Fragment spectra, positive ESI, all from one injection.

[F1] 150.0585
150.0562 18
146.0295 4
133.0318 70 C5H9O2S+ (loss of NH3)
131.0538 10
131.0190 11
128.0193 28
124.0393 6
122.0602 6
118.0349 5
110.0089 3
105.0036 6
104.0530 100 C4H10NS+ (loss of CH2O2)
103.0585 11
102.0551 32 C4H8NO2+ (loss of CH4S)
100.0244 14
96.0447 7
94.0653 6
87.0266 12 C4H7S+ (loss of CH5NO2)
86.9929 4
86.0492 3
85.0479 41
84.0446 22 C4H6NO+ (loss of CH6OS)
82.0141 4
74.0604 10 C3H8NO+ (loss of C2H4OS)
74.0239 4 C2H4NO2+ (loss of C3H8S)
61.0112 35 C2H5S+ (loss of C3H7NO2)
60.0813 4
56.0500 99 C3H6N+ (loss of C2H6O2S)
Assignment: Tentative: Methionine (C5H11NO2S, [M+H]+), CSCCC(N)C(=O)O, or a close isomer. Class: Organic acids and derivatives > Carboxylic acids and derivatives. It comes off at 0.3 min.

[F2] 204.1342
204.1346 100 C8H18N3O3+ precursor
187.0089 12
184.0579 4
173.0923 2 C7H13N2O3+ (loss of CH5N)
158.1290 41 C7H16N3O+ (loss of CH2O2)
154.0352 5
144.0656 3 C6H10NO3+ (loss of C2H8N2)
138.0549 4
134.0813 20 C5H12NO3+ (loss of C3H6N2)
129.1023 3 C6H13N2O+ (loss of C2H5NO2)
126.0915 2 C7H12NO+ (loss of CH6N2O2)
126.0551 8 C6H8NO2+ (loss of C2H10N2O)
118.0865 2 C5H12NO2+ (loss of C3H6N2O)
117.0546 4 C5H9O3+ (loss of C3H9N3)
116.0707 2 C5H10NO2+ (loss of C3H8N2O)
105.0033 2
100.0757 10 C5H10NO+ (loss of C3H8N2O2)
88.0871 3 C3H10N3+ (loss of C5H8O3)
88.0759 3 C4H10NO+ (loss of C4H8N2O2)
86.0965 3 C5H12N+ (loss of C3H6N2O3)
84.0809 6 C5H10N+ (loss of C3H8N2O3)
84.0446 6 C4H6NO+ (loss of C4H12N2O2)
72.0811 3 C4H10N+ (loss of C4H8N2O3)
71.0607 10 C3H7N2+ (loss of C5H11NO3)
71.0495 12 C4H7O+ (loss of C4H11N3O2)
70.0655 3 C4H8N+ (loss of C4H10N2O3)
60.0449 3 C2H6NO+ (loss of C6H12N2O2)
57.0453 6 C2H5N2+ (loss of C6H13NO3)
Assignment: Likely formula C8H17N3O3 ([M+H]+, ion C8H18N3O3+). (p = 0.95). It comes off at 0.3 min.
Chance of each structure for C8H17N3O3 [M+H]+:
- CN=C(NC)NCCCC(O)C(=O)O (in silico): 0.20
- none of these: 0.80

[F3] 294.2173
294.2175 39 C16H28N3O2+ precursor
278.1944 3
277.1911 30 C16H25N2O2+ (loss of NH3)
223.1444 13 C12H19N2O2+ (loss of C4H9N)
207.1212 5
206.1178 100 C12H16NO2+ (loss of C4H12N2)
149.0599 4 C9H9O2+ (loss of C7H19N3)
107.0491 10
72.0811 59 C4H10N+
Assignment: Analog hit: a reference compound | NCCCCNCCCNC(=O)C=Cc1ccccc1 | [M+H]+ | delta +18.0106 | +H2O. Ion formula C16H28N3O2+. Reads as water added: a hydrated form, or a less dehydrated ion of the same compound. Treat the relationship as a lead only. It comes off at 0.4 min.

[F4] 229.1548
229.1549 100 C11H21N2O3+ precursor
213.1597 1
183.1129 1 C9H15N2O2+ (loss of C2H6O)
170.0813 1 C8H12NO3+ (loss of C3H9N)
143.0901 1
142.0864 16 C7H12NO2+ (loss of C4H9NO)
124.0759 2 C7H10NO+ (loss of C4H11NO2)
118.0863 1 C5H12NO2+ (loss of C6H9NO)
114.0914 2 C6H12NO+ (loss of C5H9NO2)
114.0551 1 C5H8NO2+ (loss of C6H13NO)
100.0757 12 C5H10NO+ (loss of C6H11NO2)
84.0446 1 C4H6NO+ (loss of C7H15NO2)
72.0811 2 C4H10N+ (loss of C7H11NO3)
70.0655 8 C4H8N+ (loss of C7H13NO3)
60.0813 3 C3H10N+ (loss of C8H11NO3)
58.0656 2 C3H8N+ (loss of C8H13NO3)
Assignment: Ion formula C11H21N2O3+; adduct and structure open. Likely class: Carboxylic acids and derivatives. (p = 0.99). It comes off at 0.4 min.

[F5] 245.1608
245.1623 100 C10H21N4O3+ precursor
229.1548 15
228.1217 5
214.1189 14 C9H16N3O3+ (loss of CH5N)
203.1508 11 C8H19N4O2+ (loss of C2H2O)
200.1283 10
175.1078 26 C7H15N2O3+ (loss of C3H6N2)
172.1085 8 C7H14N3O2+ (loss of C3H7NO)
172.0966 5 C8H14NO3+ (loss of C2H7N3)
171.1495 6 C9H19N2O+ (loss of CH2N2O2)
158.0814 53 C7H12NO3+ (loss of C3H9N3)
157.0974 25 C7H13N2O2+ (loss of C3H8N2O)
130.0865 5 C6H12NO2+ (loss of C4H9N3O)
129.1386 11 C7H17N2+ (loss of C3H4N2O3)
129.1024 5 C6H13N2O+ (loss of C4H8N2O2)
127.0864 6 C6H11N2O+ (loss of C4H10N2O2)
116.0707 20 C5H10NO2+ (loss of C5H11N3O)
115.0868 30 C5H11N2O+ (loss of C5H10N2O2)
114.0915 35 C6H12NO+ (loss of C4H9N3O2)
112.1123 14 C7H14N+ (loss of C3H7N3O3)
112.0757 8 C6H10NO+ (loss of C4H11N3O2)
100.0758 31 C5H10NO+ (loss of C5H11N3O2)
86.0965 6 C5H12N+ (loss of C5H9N3O3)
84.0810 14 C5H10N+ (loss of C5H11N3O3)
72.0811 17 C4H10N+ (loss of C6H11N3O3)
71.0607 14 C3H7N2+ (loss of C7H14N2O3)
70.0655 25 C4H8N+ (loss of C6H13N3O3)
58.0656 5 C3H8N+ (loss of C7H13N3O3)
Assignment: Likely formula C10H20N4O3 ([M+H]+, ion C10H21N4O3+). Likely class: Carboxylic acids and derivatives. (p = 0.95). It comes off at 0.4 min.
Chance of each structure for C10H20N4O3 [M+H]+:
- CN=C(NC)NCCCC(NC(C)=O)C(=O)O (in silico): 0.21
- none of these: 0.79

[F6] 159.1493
159.1494 45 C8H19N2O+ precursor
143.1263 5
142.1228 77 C8H16NO+ (loss of NH3)
131.0190 3
114.0551 3
113.0711 9
103.1231 5 C5H15N2+ (loss of C3H4O)
101.0598 28
100.0758 5 C5H10NO+ (loss of C3H9N)
87.0998 3
86.0966 100 C5H12N+ (loss of C3H7NO)
86.0602 13 C4H8NO+ (loss of C4H11N)
83.0493 4 C5H7O+ (loss of C3H12N2)
74.0604 3 C3H8NO+ (loss of C5H11N)
72.0811 19 C4H10N+ (loss of C4H9NO)
71.0495 2
70.0655 11 C4H8N+ (loss of C4H11NO)
69.0703 3 C5H9+ (loss of C3H10N2O)
60.0813 16 C3H10N+ (loss of C5H9NO)
57.0340 5 C3H5O+ (loss of C5H14N2)
55.0548 5 C4H7+ (loss of C4H12N2O)
Assignment: [M+H]+, C8H18N2O, CCC(=O)NCCCCCN, C3:0 Cadaverine [level 2] Could also be putrescine-C4:0 (CCCC(=O)NCCCCN). It comes off at 0.4 min.

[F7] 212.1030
212.1032 72 C9H14N3O3+ precursor
201.0520 16
195.1125 12
194.0929 11 C9H12N3O2+ (loss of H2O)
192.0468 25
184.9924 2
183.0417 4
170.0925 47 C7H12N3O2+ (loss of C2H2O)
170.0338 5
168.1126 8 C8H14N3O+ (loss of CO2)
167.1181 6
167.1013 2
166.0977 48 C8H12N3O+ (loss of CH2O2)
155.0281 3
153.0658 10 C7H9N2O2+ (loss of C2H5NO)
150.1025 2 C8H12N3+ (loss of CH2O3)
148.0869 4 C8H10N3+ (loss of CH2O2 + H2O)
141.0310 3
132.0256 2
131.0191 3
126.1027 6 C6H12N3+ (loss of C3H2O3)
125.0911 3
125.0711 4 C6H9N2O+ (loss of C3H5NO2)
124.0871 100 C6H10N3+ (loss of C3H4O3)
109.0761 58 C6H9N2+ (loss of C3H5NO3)
96.0683 9
83.0607 2 C4H7N2+ (loss of C5H7NO3)
70.0655 3
Assignment: Formula C9H13N3O3, ion [M+H]+. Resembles N-Acetyl-3-methylhistidine (CC(=O)NC(Cc1cncn1C)C(=O)O) but not peak for peak; possibly an isomer. Belongs to Carboxylic acids and derivatives. It comes off at 0.4 min.

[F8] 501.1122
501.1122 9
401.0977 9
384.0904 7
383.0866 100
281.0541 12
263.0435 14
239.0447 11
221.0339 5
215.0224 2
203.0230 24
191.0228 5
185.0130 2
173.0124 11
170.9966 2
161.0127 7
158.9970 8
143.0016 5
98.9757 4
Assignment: No confident match or formula. It comes off at 0.4 min.

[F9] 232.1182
232.1186 100 C10H18NO5+ precursor
214.1071 34 C10H16NO4+ (loss of H2O)
201.0521 26
197.0916 26
196.0971 38 C10H14NO3+ (loss of 2 H2O)
192.0470 22
186.1131 11 C9H16NO3+ (loss of CH2O2)
178.0861 16 C10H12NO2+ (loss of 3 H2O)
162.0766 11 C6H12NO4+ (loss of C4H6O)
150.0918 11 C9H12NO+ (loss of CH6O4)
142.0865 10 C7H12NO2+ (loss of C3H6O3)
136.0758 9 C8H10NO+ (loss of C2H8O4)
131.9745 14
128.0707 12 C6H10NO2+ (loss of C4H8O3)
116.0708 16 C5H10NO2+ (loss of C5H8O3)
115.0868 31
114.0555 11 C5H8NO2+ (loss of C5H10O3)
113.9639 13
112.0759 12 C6H10NO+ (loss of C4H8O4)
101.0791 33
101.0598 24 C5H9O2+ (loss of C5H9NO3)
100.0758 63 C5H10NO+ (loss of C5H8O4)
97.0288 13 C5H5O2+ (loss of C5H13NO3)
86.0967 48 C5H12N+ (loss of C5H6O5)
84.0810 23 C5H10N+ (loss of C5H8O5)
72.0811 19 C4H10N+ (loss of C6H8O5)
70.0655 30 C4H8N+ (loss of C6H10O5)
55.0548 11 C4H7+ (loss of C6H11NO5)
Assignment: Ion formula C10H18NO5+; adduct and structure open. (p = 0.92). It comes off at 0.4 min.

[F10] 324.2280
324.2282 37 C17H30N3O3+ precursor
308.2048 2
307.2013 29 C17H27N2O3+ (loss of NH3)
253.1551 13 C13H21N2O3+ (loss of C4H9N)
237.1319 6
236.1870 3
236.1284 100 C13H18NO3+ (loss of C4H12N2)
179.0701 6 C10H11O3+ (loss of C7H19N3)
158.1290 2
151.1234 3
145.0497 11
137.0599 17 C8H9O2+ (loss of C9H21N3O)
127.0390 11 C6H7O3+ (loss of C11H23N3)
114.1028 3
109.0288 4 C6H5O2+
100.0760 4 C5H10NO+
97.0286 8 C5H5O2+
85.0286 43 C4H5O2+
84.0809 5 C5H10N+
81.0338 2
72.0811 55 C4H10N+
69.0339 4
61.0289 2
Assignment: Level 4: C17H29N3O3 | [M+H]+. It comes off at 0.4 min.

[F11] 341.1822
341.1827 31 C15H25N4O5+ precursor
323.1716 19 C15H23N4O4+ (loss of H2O)
241.1664 9 C11H21N4O2+ (loss of C4H4O3)
223.1561 8 C11H19N4O+ (loss of C4H6O4)
172.0970 10 C8H14NO3+ (loss of C7H11N3O2)
152.0822 11 C7H10N3O+ (loss of C8H15NO4)
145.0493 7 C6H9O4+ (loss of C9H16N4O)
143.1016 2
142.0977 100 C6H12N3O+ (loss of C9H13NO4)
127.0391 2
125.0711 4 C6H9N2O+
124.0871 50 C6H10N3+
110.0716 4
107.0606 5 C6H7N2+
95.0606 4
85.0285 11 C4H5O2+
81.0451 6 C4H5N2+
72.0812 23 C4H10N+
70.0656 3
Assignment: Likely formula C15H24N4O5 ([M+H]+, ion C15H25N4O5+). (p = 0.73). It comes off at 0.4 min.

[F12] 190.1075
190.1072 16 C8H16NO4+ precursor
172.0974 16 C8H14NO3+ (loss of H2O)
162.9690 25
154.0869 18 C8H12NO2+ (loss of 2 H2O)
148.0973 22 C6H14NO3+ (loss of C2H2O)
144.9586 18
144.1386 74
144.1133 19
144.1022 100 C7H14NO2+ (loss of CH2O2)
130.0860 18 C6H12NO2+ (loss of C2H4O2)
129.1024 13
126.1280 22
126.0914 43 C7H12NO+ (loss of CH2O2 + H2O)
118.0862 12 C5H12NO2+ (loss of C3H4O2)
112.0759 13 C6H10NO+ (loss of C2H6O3)
102.0915 56 C5H12NO+ (loss of C3H4O3)
101.0599 25 C5H9O2+ (loss of C3H7NO2)
100.0759 11 C5H10NO+ (loss of C3H6O3)
90.9479 10
90.0553 10 C3H8NO2+ (loss of C5H8O2)
86.0967 43 C5H12N+ (loss of C3H4O4)
85.0650 50 C5H9O+ (loss of C3H7NO3)
84.0810 53 C5H10N+ (loss of C3H6O4)
72.9375 9
72.0812 49 C4H10N+ (loss of C4H6O4)
70.0655 16 C4H8N+ (loss of C4H8O4)
60.0449 6 C2H6NO+ (loss of C6H10O3)
55.0549 11 C4H7+ (loss of C4H9NO4)
Assignment: Ion formula C8H16NO4+; adduct and structure open. Likely class: Carboxylic acids and derivatives. (p = 1.00). It comes off at 0.5 min.

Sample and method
Organism or sample type: Rattus norvegicus
Mass spectrometer: Q Exactive
Preparation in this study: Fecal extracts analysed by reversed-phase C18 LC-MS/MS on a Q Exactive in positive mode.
Material: feces
Setting: normal light-dark cycle
Treatment: prebiotic diet
Data set: ONR Primary - Rat - fecal
Repository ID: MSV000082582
